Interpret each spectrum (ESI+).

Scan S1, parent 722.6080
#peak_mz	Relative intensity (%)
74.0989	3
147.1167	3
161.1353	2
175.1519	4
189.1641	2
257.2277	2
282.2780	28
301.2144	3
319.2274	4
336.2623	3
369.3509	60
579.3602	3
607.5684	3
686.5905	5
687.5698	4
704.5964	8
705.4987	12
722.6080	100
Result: The ion is C47H80NO4+. Class: Steroids and steroid derivatives. RT 514 s.
Annotated peaks: 722.6080 precursor | 704.5964 C47H78NO3+ loss of H2O | 687.5698 C47H75O3+ loss of H2O + NH3 | 686.5905 C47H76NO2+ loss of 2 H2O | 369.3509 C27H45+ | 319.2274 C20H31O3+ | 301.2144 C20H29O2+ | 282.2780 C18H36NO+ | 147.1167 C11H15+

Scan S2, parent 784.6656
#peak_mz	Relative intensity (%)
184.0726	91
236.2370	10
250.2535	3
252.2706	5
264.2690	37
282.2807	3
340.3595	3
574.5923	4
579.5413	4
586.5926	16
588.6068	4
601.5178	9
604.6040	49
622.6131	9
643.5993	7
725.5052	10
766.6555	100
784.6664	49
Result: [M+H]+ of HexCer 18:1;O2/22:0, C46H89NO8 (rule-based lipid annotation). RT 476 s.
Annotated peaks: 784.6664 precursor | 766.6555 C46H88NO7+ loss of H2O | 643.5993 C43H79O3+ | 622.6131 C40H80NO3+ | 604.6040 C40H78NO2+ | 586.5926 C40H76NO+ | 264.2690 C18H34N+ | 236.2370 C16H30N+

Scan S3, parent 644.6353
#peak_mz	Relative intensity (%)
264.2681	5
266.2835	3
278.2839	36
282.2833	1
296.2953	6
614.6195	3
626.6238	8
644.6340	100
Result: The ion is C43H82NO2+. Class: Sphingolipids. RT 518 s.
Annotated peaks: 644.6340 precursor | 626.6238 C43H80NO+ loss of H2O | 614.6195 C42H80NO+ loss of CH2O | 296.2953 C19H38NO+ | 278.2839 C19H36N+ | 266.2835 C18H36N+ | 264.2681 C18H34N+

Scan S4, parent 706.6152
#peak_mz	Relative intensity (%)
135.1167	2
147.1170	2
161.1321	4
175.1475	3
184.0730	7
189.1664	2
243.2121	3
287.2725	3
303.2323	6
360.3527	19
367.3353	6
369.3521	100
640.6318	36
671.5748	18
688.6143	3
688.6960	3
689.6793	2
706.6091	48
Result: Lipid CE 20:4;O (C47H76O3, [M+NH4]+); chains and positions are not fixed. RT 555 s.
Annotated peaks: 706.6091 precursor | 671.5748 C47H75O2+ loss of H2O + NH3 | 369.3521 C27H45+ | 367.3353 C27H43+ | 303.2323 C20H31O2+

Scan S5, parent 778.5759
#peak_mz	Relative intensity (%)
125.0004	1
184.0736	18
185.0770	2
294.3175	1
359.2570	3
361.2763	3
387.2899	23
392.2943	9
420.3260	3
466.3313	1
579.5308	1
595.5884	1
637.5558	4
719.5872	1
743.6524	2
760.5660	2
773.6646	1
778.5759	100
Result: The ion is C45H81NO7P+. Class: Glycerophospholipids. RT 455 s.
Annotated peaks: 778.5759 precursor | 760.5660 C45H79NO6P+ loss of H2O | 637.5558 C43H73O3+ | 579.5308 C37H71O4+ | 466.3313 C23H49NO6P+ | 387.2899 C25H39O3+ | 361.2763 C26H35N+• | 359.2570 C23H35O3+ | 184.0736 C5H15NO4P+ | 125.0004 C2H6O4P+

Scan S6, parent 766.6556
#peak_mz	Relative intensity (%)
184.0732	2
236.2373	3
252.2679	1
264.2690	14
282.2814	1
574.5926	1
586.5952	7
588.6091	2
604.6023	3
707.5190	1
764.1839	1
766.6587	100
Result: The ion is C46H88NO7+. RT 476 s.
Annotated peaks: 766.6587 precursor | 604.6023 C40H78NO2+ | 588.6091 C40H78NO+ | 586.5952 C40H76NO+ | 574.5926 C39H76NO+ | 264.2690 C18H34N+ | 252.2679 C17H34N+ | 236.2373 C16H30N+ | 184.0732 C9H12O4+•

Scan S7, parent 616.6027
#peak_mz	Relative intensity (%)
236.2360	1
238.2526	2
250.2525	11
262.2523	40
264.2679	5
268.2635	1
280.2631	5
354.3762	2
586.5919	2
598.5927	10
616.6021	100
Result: The ion is C41H78NO2+. Class: Fatty Acyls. RT 498 s.
Annotated peaks: 616.6021 precursor | 598.5927 C41H76NO+ loss of H2O | 586.5919 C40H76NO+ loss of CH2O | 280.2631 C18H34NO+ | 264.2679 C18H34N+ | 262.2523 C18H32N+ | 250.2525 C17H32N+ | 238.2526 C16H32N+

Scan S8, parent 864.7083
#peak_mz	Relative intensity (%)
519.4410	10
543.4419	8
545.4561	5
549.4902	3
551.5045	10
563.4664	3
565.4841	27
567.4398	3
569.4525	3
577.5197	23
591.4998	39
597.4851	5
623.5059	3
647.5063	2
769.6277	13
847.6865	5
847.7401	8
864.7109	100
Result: Best ion formula, uncertain: C55H94NO6+. RT 573 s.
Annotated peaks: 864.7109 precursor | 769.6277 C49H85O6+ loss of C6H9N | 647.5063 C43H67O4+ | 623.5059 C41H67O4+ | 597.4851 C39H65O4+ | 591.4998 C37H67O5+ | 577.5197 C37H69O4+ | 569.4525 C37H61O4+ | 567.4398 C37H59O4+ | 565.4841 C35H65O5+ | 563.4664 C35H63O5+ | 551.5045 C35H67O4+ | 545.4561 C35H61O4+ | 543.4419 C35H59O4+ | 519.4410 C33H59O4+

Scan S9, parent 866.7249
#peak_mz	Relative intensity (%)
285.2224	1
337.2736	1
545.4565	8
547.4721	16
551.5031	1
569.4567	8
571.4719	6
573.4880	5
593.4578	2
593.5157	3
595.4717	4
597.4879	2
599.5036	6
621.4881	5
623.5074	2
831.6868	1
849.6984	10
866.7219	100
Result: The ion is C55H96NO6+. Class: Glycerolipids. RT 581 s.
Annotated peaks: 866.7219 precursor | 849.6984 C55H93O6+ loss of NH3 | 831.6868 C55H91O5+ loss of H2O + NH3 | 623.5074 C37H69NO6+• | 621.4881 C41H65O4+ | 599.5036 C39H67O4+ | 597.4879 C39H65O4+ | 595.4717 C39H63O4+ | 593.4578 C39H61O4+ | 573.4880 C37H65O4+ | 571.4719 C37H63O4+ | 569.4567 C37H61O4+ | 551.5031 C35H67O4+ | 547.4721 C35H63O4+ | 545.4565 C35H61O4+ | 337.2736 C21H37O3+ | 285.2224 C20H29O+

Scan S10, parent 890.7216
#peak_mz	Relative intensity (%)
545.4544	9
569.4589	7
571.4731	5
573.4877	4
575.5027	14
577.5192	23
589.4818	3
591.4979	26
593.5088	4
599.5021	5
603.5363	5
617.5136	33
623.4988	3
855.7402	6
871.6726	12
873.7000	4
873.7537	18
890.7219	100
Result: The ion is C57H96NO6+. Class: Glycerolipids. RT 581 s.
Annotated peaks: 890.7219 precursor | 873.7000 C57H93O6+ loss of NH3 | 623.4988 C41H67O4+ | 617.5136 C39H69O5+ | 603.5363 C39H71O4+ | 599.5021 C39H67O4+ | 591.4979 C37H67O5+ | 589.4818 C37H65O5+ | 577.5192 C37H69O4+ | 575.5027 C37H67O4+ | 573.4877 C37H65O4+ | 571.4731 C37H63O4+ | 545.4544 C35H61O4+

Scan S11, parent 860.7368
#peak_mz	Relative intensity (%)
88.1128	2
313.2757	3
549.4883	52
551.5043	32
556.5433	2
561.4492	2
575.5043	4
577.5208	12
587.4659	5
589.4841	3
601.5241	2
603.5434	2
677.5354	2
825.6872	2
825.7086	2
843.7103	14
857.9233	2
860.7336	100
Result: C53H98NO7+; most likely C53H94O7 as [M+NH4]+. No structure assigned. RT 583 s.
Annotated peaks: 860.7336 precursor | 843.7103 C53H95O7+ loss of NH3 | 589.4841 C37H65O5+ | 587.4659 C37H63O5+ | 577.5208 C37H69O4+ | 575.5043 C37H67O4+ | 561.4492 C35H61O5+ | 551.5043 C35H67O4+ | 549.4883 C35H65O4+

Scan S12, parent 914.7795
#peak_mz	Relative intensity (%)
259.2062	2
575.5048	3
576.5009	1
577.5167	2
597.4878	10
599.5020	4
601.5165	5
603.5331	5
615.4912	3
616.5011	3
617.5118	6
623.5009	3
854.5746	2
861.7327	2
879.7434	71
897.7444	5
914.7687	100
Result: C57H104NO7+; most likely C57H100O7 as [M+NH4]+. No structure assigned. Class: Glycerolipids. RT 551 s.
Annotated peaks: 914.7687 precursor | 879.7434 C57H99O6+ loss of H2O + NH3 | 617.5118 C39H69O5+ | 603.5331 C39H71O4+ | 601.5165 C39H69O4+ | 599.5020 C39H67O4+ | 597.4878 C39H65O4+ | 575.5048 C37H67O4+

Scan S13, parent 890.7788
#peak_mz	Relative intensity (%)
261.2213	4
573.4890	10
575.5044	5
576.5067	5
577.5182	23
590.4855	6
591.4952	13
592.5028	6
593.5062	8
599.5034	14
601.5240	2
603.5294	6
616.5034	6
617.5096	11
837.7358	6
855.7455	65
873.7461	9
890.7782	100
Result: C55H104NO7+; most likely C55H100O7 as [M+NH4]+. No structure assigned. Class: Glycerolipids. RT 561 s.
Annotated peaks: 890.7782 precursor | 855.7455 C55H99O6+ loss of H2O + NH3 | 837.7358 C55H97O5+ loss of 2 H2O + NH3 | 617.5096 C39H69O5+ | 591.4952 C37H67O5+ | 577.5182 C37H69O4+ | 575.5044 C37H67O4+ | 573.4890 C37H65O4+ | 261.2213 C18H29O+

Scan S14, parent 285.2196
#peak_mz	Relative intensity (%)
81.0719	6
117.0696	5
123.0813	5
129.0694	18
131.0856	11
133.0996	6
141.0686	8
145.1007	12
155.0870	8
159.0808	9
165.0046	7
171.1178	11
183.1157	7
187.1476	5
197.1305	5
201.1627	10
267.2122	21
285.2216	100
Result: The ion is C20H29O+. RT 551 s.
Annotated peaks: 285.2216 precursor | 267.2122 C20H27+ loss of H2O | 201.1627 C15H21+ loss of C5H8O | 187.1476 C14H19+ loss of C6H10O | 183.1157 C14H15+ | 171.1178 C13H15+ | 159.0808 C11H11O+ | 145.1007 C11H13+ | 141.0686 C11H9+ | 131.0856 C10H11+ | 129.0694 C10H9+ | 123.0813 C8H11O+ | 117.0696 C9H9+

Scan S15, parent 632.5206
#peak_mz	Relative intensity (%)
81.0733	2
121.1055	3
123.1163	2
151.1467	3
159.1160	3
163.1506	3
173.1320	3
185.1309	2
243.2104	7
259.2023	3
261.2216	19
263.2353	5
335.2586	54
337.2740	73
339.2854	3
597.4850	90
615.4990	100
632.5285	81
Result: C39H70NO5+; most likely C39H66O5 as [M+NH4]+. No structure assigned. Class: Glycerolipids. RT 416 s.
Annotated peaks: 632.5285 precursor | 615.4990 C39H67O5+ loss of NH3 | 597.4850 C39H65O4+ loss of H2O + NH3 | 337.2740 C21H37O3+ | 335.2586 C21H35O3+ | 263.2353 C18H31O+ | 261.2216 C18H29O+ | 243.2104 C18H27+

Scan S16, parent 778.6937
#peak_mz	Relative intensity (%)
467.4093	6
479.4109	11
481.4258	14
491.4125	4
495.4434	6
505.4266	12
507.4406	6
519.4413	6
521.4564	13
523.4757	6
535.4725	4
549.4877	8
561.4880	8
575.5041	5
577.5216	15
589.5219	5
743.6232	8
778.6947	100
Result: The ion is C48H92NO6+. RT 585 s.
Annotated peaks: 778.6947 precursor | 589.5219 C38H69O4+ | 577.5216 C37H69O4+ | 575.5041 C37H67O4+ | 561.4880 C36H65O4+ | 549.4877 C35H65O4+ | 535.4725 C34H63O4+ | 521.4564 C33H61O4+ | 519.4413 C33H59O4+ | 507.4406 C32H59O4+ | 505.4266 C32H57O4+ | 495.4434 C31H59O4+ | 491.4125 C31H55O4+ | 481.4258 C30H57O4+ | 479.4109 C30H55O4+ | 467.4093 C29H55O4+

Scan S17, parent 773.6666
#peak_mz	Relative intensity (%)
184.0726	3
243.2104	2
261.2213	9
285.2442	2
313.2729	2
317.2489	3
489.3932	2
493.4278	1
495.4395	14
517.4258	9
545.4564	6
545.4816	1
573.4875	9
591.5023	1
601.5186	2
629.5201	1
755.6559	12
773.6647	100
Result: C49H89O6+; most likely C49H88O6 as [M+H]+. No structure assigned. Class: Glycerolipids. RT 580 s.
Annotated peaks: 773.6647 precursor | 755.6559 C49H87O5+ loss of H2O | 601.5186 C39H69O4+ | 573.4875 C37H65O4+ | 545.4564 C35H61O4+ | 517.4258 C33H57O4+ | 495.4395 C31H59O4+ | 493.4278 C31H57O4+ | 489.3932 C31H53O4+ | 317.2489 C21H33O2+ | 313.2729 C19H37O3+ | 285.2442 C17H33O3+ | 261.2213 C18H29O+ | 243.2104 C18H27+ | 184.0726 C9H12O4+•

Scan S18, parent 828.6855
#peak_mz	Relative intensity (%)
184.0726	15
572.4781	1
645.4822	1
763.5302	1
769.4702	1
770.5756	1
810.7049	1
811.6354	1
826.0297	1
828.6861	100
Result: Level 3: PC O-40:2 | C48H94NO7P | [M+H]+. RT 527 s.
Annotated peaks: 828.6861 precursor | 645.4822 C36H70O7P+ | 184.0726 C5H15NO4P+

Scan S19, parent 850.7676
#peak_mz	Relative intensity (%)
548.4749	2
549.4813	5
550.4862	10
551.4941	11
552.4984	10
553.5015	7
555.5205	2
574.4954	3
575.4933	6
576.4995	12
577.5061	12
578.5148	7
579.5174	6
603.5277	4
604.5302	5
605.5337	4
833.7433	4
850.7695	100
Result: Unknown. RT 611 s.

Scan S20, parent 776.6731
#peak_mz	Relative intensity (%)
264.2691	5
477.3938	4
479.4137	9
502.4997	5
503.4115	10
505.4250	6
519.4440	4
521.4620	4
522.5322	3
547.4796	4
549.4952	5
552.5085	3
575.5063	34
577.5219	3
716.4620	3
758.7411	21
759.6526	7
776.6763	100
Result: C48H90NO6+; most likely C48H86O6 as [M+NH4]+. No structure assigned. Class: Glycerolipids. RT 576 s.
Annotated peaks: 776.6763 precursor | 759.6526 C48H87O6+ loss of NH3 | 577.5219 C37H69O4+ | 575.5063 C37H67O4+ | 519.4440 C33H59O4+ | 505.4250 C32H57O4+ | 503.4115 C32H55O4+ | 502.4997 C34H64NO+ | 477.3938 C30H53O4+ | 264.2691 C18H34N+

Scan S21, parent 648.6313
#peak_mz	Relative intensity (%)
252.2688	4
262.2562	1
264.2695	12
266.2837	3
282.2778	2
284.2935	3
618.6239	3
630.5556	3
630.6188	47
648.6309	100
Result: The ion is C42H82NO3+. Class: Sphingolipids. RT 496 s.
Annotated peaks: 648.6309 precursor | 630.6188 C42H80NO2+ loss of H2O | 284.2935 C18H38NO+ | 282.2778 C18H36NO+ | 266.2837 C18H36N+ | 264.2695 C18H34N+ | 252.2688 C17H34N+

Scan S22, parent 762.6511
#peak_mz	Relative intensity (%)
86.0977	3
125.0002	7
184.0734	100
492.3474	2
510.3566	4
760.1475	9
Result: No annotation. RT 440 s.

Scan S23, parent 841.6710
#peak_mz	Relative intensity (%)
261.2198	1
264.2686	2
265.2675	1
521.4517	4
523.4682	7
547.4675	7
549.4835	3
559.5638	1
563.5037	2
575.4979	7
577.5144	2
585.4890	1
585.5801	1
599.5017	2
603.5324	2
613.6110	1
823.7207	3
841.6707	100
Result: Best ion formula, uncertain: C51H94KO6+. RT 608 s.
Annotated peaks: 841.6707 precursor | 613.6110 C39H81O4+ | 603.5324 C39H71O4+ | 599.5017 C39H67O4+ | 585.5801 C37H77O4+ | 585.4890 C38H65O4+ | 575.4979 C39H68K+ | 563.5037 C36H67O4+ | 549.4835 C35H65O4+ | 547.4675 C35H63O4+ | 523.4682 C33H63O4+ | 261.2198 C18H29O+

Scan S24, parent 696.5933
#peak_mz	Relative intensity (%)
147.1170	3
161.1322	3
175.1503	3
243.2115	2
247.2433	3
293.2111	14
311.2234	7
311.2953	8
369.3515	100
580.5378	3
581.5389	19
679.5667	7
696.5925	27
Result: C45H78NO4+; most likely C45H74O4 as [M+NH4]+. No structure assigned. Class: Steroids and steroid derivatives. RT 530 s.
Annotated peaks: 696.5925 precursor | 679.5667 C45H75O4+ loss of NH3 | 369.3515 C27H45+ | 311.2953 C20H39O2+ | 293.2111 C18H29O3+

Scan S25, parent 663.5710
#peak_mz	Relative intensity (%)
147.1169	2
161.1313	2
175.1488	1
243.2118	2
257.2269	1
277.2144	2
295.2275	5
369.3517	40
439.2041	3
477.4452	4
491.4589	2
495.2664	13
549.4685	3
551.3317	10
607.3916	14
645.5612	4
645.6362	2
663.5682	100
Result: C45H75O3+; most likely C45H74O3 as [M+H]+. No structure assigned. Class: Steroids and steroid derivatives. RT 511 s.
Annotated peaks: 663.5682 precursor | 645.5612 C45H73O2+ loss of H2O | 549.4685 C38H61O2+ | 477.4452 C35H57+ | 369.3517 C27H45+ | 295.2275 C18H31O3+ | 277.2144 C18H29O2+ | 161.1313 C12H17+

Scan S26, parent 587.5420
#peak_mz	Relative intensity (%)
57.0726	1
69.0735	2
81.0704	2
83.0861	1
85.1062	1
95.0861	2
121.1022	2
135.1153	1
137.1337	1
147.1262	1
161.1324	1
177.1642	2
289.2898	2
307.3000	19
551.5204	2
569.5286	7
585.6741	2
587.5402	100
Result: The ion is best explained as C39H71O3+. RT 444 s.
Annotated peaks: 587.5402 precursor | 569.5286 C39H69O2+ loss of H2O | 551.5204 C39H67O+ loss of 2 H2O | 307.3000 C21H39O+ | 289.2898 C21H37+ | 177.1642 C13H21+ | 161.1324 C12H17+ | 121.1022 C9H13+ | 95.0861 C7H11+ | 83.0861 C6H11+ | 81.0704 C6H9+

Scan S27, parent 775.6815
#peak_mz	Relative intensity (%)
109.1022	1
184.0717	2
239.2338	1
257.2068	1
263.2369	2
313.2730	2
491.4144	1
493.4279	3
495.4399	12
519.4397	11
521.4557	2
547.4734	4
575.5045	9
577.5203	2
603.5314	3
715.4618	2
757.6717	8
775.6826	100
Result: C49H91O6+; most likely C49H90O6 as [M+H]+. No structure assigned. Class: Glycerolipids. RT 592 s.
Annotated peaks: 775.6826 precursor | 757.6717 C49H89O5+ loss of H2O | 603.5314 C39H71O4+ | 577.5203 C37H69O4+ | 575.5045 C37H67O4+ | 547.4734 C35H63O4+ | 521.4557 C33H61O4+ | 519.4397 C33H59O4+ | 495.4399 C31H59O4+ | 493.4279 C31H57O4+ | 313.2730 C19H37O3+ | 263.2369 C18H31O+ | 184.0717 C9H12O4+• | 109.1022 C8H13+

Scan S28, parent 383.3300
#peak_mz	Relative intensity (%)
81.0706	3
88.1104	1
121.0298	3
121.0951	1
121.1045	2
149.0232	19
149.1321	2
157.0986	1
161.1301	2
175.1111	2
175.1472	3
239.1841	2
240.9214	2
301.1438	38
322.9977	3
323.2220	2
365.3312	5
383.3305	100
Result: Not annotated. RT 575 s.

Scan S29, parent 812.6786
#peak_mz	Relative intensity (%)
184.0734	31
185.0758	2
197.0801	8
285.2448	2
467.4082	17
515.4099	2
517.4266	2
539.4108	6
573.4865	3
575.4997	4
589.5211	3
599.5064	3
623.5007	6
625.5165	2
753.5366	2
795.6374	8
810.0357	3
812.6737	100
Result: Formula only (level 4): ion C51H90NO6+; adduct uncertain. RT 567 s.
Annotated peaks: 812.6737 precursor | 625.5165 C41H69O4+ | 623.5007 C41H67O4+ | 599.5064 C39H67O4+ | 575.4997 C37H67O4+ | 573.4865 C37H65O4+ | 539.4108 C35H55O4+ | 517.4266 C33H57O4+ | 515.4099 C33H55O4+ | 467.4082 C29H55O4+ | 197.0801 C10H13O4+ | 184.0734 C9H12O4+•

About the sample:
Study design: Serum lipidomics of patients with secondary progressive multiple sclerosis (SPMS) compared with benign multiple sclerosis (BMS). The aim is to find lipid biomarkers that distinguish SPMS from BMS. Pooled plasma, lipid standards and experiment pool runs serve as controls.
Preparation in this study: Serum lipid extraction.
Sample metadata: method: LC-QTOF positive mode; run type: pooled QC
Project: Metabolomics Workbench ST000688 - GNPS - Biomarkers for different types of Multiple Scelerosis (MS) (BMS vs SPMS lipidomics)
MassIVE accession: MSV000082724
